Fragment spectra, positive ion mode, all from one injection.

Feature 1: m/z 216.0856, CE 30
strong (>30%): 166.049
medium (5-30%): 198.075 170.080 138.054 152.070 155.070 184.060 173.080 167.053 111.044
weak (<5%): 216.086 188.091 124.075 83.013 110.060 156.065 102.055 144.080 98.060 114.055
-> Ion C9H14NO5+, likely [M+H]+ of C9H13NO5; structure open. Confidence 0.96. Retention 8.5 min.
Possible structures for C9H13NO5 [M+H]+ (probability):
CCC12OC1(C(=O)OC)C(=O)NC2(C)O: 7%
COC1=C(NC=O)CC(O)(CO)CC1=O (in silico): 4%
COC1CC2C(=O)NC(C(=O)O)C2(C)O1: 3%
COC1(C)NC(=O)C(CO)=C(CO)C1=O: 3%
none of these: 83%
Fragment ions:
216.086 = precursor
198.075 = C9H12NO4+
184.060 = C8H10NO4+
173.080 = C8H13O4+
170.080 = C8H12NO3+
166.049 = C8H8NO3+
155.070 = C8H11O3+
152.070 = C8H10NO2+
138.054 = C7H8NO2+
111.044 = C6H7O2+

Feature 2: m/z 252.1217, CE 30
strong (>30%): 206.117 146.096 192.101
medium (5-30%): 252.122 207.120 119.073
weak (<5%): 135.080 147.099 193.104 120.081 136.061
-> Ion C13H18NO4+, likely [M+H]+ of C13H17NO4; structure open. Class: Carboxylic acids and derivatives. Confidence 0.99. Retention 8.5 min.
Possible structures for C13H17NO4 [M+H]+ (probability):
COC(=O)C(C)NC(Cc1ccccc1)C(=O)O (in silico): 10%
1-methyl hydrogen 3-phenyl-2(s),2'(s)-iminodipropionate, COC(=O)C(Cc1ccccc1)NC(C)C(=O)O: 8%
CC(CC(=O)O)NC(Cc1ccccc1)C(=O)O (in silico): 4%
none of these: 78%
Fragment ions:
252.122 = precursor
206.117 = C12H16NO2+
192.101 = C11H14NO2+
146.096 = C10H12N+

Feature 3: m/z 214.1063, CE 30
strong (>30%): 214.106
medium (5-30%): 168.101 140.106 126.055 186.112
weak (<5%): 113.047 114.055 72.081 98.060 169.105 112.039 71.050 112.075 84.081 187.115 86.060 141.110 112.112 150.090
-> Ion C10H16NO4+, likely [M+H]+ of C10H15NO4; structure open. Class: Carboxylic acids and derivatives. Confidence 0.89. Retention 8.5 min.
Possible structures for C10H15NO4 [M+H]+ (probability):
Cc1cc(O)n(C(C(=O)O)C(C)C)c1O (in silico): 5%
2-(2,3-dihydrofuran-4-carbonylamino)-3-methylbutanoic acid, CC(C)C(NC(=O)C1=COCC1)C(=O)O: 5%
none of these: 90%
Fragment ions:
214.106 = precursor
186.112 = C9H16NO3+
168.101 = C9H14NO2+
140.106 = C8H14NO+
126.055 = C6H8NO2+
114.055 = C5H8NO2+
112.039 = C5H6NO2+
98.060 = C5H8NO+
72.081 = C4H10N+

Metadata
Organism: Homo sapiens
Treatment: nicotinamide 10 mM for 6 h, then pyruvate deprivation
Time: 72 h pyruvate deprivation
Method: positive mode, HSS T3 reversed phase
Strain: RKO
Material: colorectal cancer cells
Genotype: SIRT3 knockdown (shSIRT3)
Title: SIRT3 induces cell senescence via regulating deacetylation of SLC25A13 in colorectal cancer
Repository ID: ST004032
